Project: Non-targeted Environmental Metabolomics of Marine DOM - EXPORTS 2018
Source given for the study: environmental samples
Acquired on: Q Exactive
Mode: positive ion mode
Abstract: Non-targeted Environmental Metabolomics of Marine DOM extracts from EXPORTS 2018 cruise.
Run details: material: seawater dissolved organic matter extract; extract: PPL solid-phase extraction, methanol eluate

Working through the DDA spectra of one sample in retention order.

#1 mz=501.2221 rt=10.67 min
501.218[45%] (precursor)
465.246[100%] (C23H38NaO8+)
443.264[12%] (C23H39O8+)
237.110[4%]
225.110[8%] (C10H18NaO4+)
203.128[8%] (C10H19O4+)
125.096[20%] (C8H13O+)
123.042[9%] (C5H8NaO2+)
107.086[6%] (C8H11+)
97.101[11%] (C7H13+)
Interpretation: C23H39ClNaO8+; most likely C23H39ClO8 as [M+Na]+. No structure assigned. Likely class: Carboxylic acids and derivatives.
Candidates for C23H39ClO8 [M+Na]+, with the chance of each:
COC(=O)CCCCCCCC(=O)OCC(CCl)OC(=O)CCCCCCCC(=O)OC (in silico): 0.13
COC(=O)CCCCCCCC(=O)OCC(Cl)COC(=O)CCCCCCCC(=O)OC (in silico): 0.04
something else: 0.83

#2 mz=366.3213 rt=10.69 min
366.317[25%]
349.296[35%] (C19H41O5+)
195.123[53%] (C8H19O5+)
177.112[11%]
133.086[42%]
123.080[11%] (C8H11O+)
101.060[11%] (C5H9O2+)
97.065[18%] (C6H9O+)
89.060[100%]
85.101[13%] (C6H13+)
Interpretation: C19H44NO5+; most likely C19H40O5 as [M+NH4]+. No structure assigned. Likely class: Organooxygen compounds.
Candidates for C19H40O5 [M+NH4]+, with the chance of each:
2-[2-[2-(2-undecoxyethoxy)ethoxy]ethoxy]ethanol, CCCCCCCCCCCOCCOCCOCCOCCO: 0.49
something else: 0.51

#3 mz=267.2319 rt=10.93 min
267.233[78%] (precursor)
209.079[85%]
169.086[49%]
123.080[100%] (C8H11O+)
121.101[53%] (C9H13+)
109.101[82%] (C8H13+)
109.065[66%] (C7H9O+)
107.086[51%] (C8H11+)
97.065[72%] (C6H9O+)
95.086[74%] (C7H11+)
Interpretation: Composition C17H31O2+; not identified further.
Candidates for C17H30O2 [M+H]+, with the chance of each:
Hydroprene, CCOC(=O)C=C(C)C=CCC(C)CCCC(C)C: 0.18
something else: 0.82

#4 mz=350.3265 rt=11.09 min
333.301[3%]
151.097[100%] (C6H15O4+)
133.086[14%]
113.060[1%]
107.070[6%] (C4H11O3+)
101.060[2%]
99.044[2%]
97.065[4%]
89.060[84%]
85.101[5%] (C6H13+)
Interpretation: C19H44NO4+; most likely C19H40O4 as [M+NH4]+. No structure assigned. Likely class: Organooxygen compounds.
Candidates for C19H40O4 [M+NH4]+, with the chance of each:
2-[2-(2-tridecoxyethoxy)ethoxy]ethanol, CCCCCCCCCCCCCOCCOCCOCCO: 0.50
2-[2-(2-tridecan-2-yloxyethoxy)ethoxy]ethanol, CCCCCCCCCCCC(C)OCCOCCOCCO: 0.09
something else: 0.41

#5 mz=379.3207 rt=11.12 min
379.321[100%] (precursor)
321.130[17%]
151.148[13%] (C11H19+)
137.096[13%] (C9H13O+)
123.117[21%] (C9H15+)
121.101[15%] (C9H13+)
109.101[38%] (C8H13+)
107.085[12%] (C8H11+)
95.086[22%] (C7H11+)
83.086[13%] (C6H11+)
Interpretation: Best ion formula, uncertain: C24H43O3+.

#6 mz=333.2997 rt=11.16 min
151.097[31%] (C6H15O4+)
133.086[20%]
123.081[8%] (C8H11O+)
109.101[13%] (C8H13+)
107.070[10%] (C4H11O3+)
97.065[9%] (C6H9O+)
95.085[10%] (C7H11+)
89.060[100%]
85.101[34%] (C6H13+)
83.086[6%] (C6H11+)
Interpretation: C19H41O4+; most likely C19H40O4 as [M+H]+. No structure assigned. Likely class: Organooxygen compounds.
Candidates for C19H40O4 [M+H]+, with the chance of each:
2-[2-(2-tridecoxyethoxy)ethoxy]ethanol, CCCCCCCCCCCCCOCCOCCOCCO: 0.51
something else: 0.49
